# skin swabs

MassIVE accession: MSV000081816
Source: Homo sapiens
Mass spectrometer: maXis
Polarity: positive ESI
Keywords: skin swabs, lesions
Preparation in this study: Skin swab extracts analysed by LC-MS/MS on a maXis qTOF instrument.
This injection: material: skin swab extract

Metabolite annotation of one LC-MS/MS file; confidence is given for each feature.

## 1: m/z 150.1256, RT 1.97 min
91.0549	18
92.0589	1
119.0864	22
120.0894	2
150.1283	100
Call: Fragments: 119.0864 C9H11+, 91.0549 C7H7+. Ion formula C10H16N+; adduct and structure open.

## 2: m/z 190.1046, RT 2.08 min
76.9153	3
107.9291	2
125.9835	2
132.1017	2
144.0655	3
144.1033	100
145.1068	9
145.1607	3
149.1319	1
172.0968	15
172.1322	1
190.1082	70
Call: Main product ions: 172.0968 C8H14NO3+, 144.1033 C7H14NO2+. Ion formula C8H16NO4+; adduct and structure open. Class: Carboxylic acids and derivatives.

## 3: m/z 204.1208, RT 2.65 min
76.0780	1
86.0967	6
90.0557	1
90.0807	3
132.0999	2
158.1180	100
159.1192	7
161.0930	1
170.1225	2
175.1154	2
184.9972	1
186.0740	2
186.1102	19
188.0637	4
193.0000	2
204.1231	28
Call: Fragments: 186.1102 C9H16NO3+, 158.1180 C8H16NO2+, 86.0967 C5H12N+. Ion formula C9H18NO4+; adduct and structure open.

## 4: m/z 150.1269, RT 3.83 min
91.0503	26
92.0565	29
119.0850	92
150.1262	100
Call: Ion formula C10H16N+; adduct and structure open. Class: Benzene and substituted derivatives.
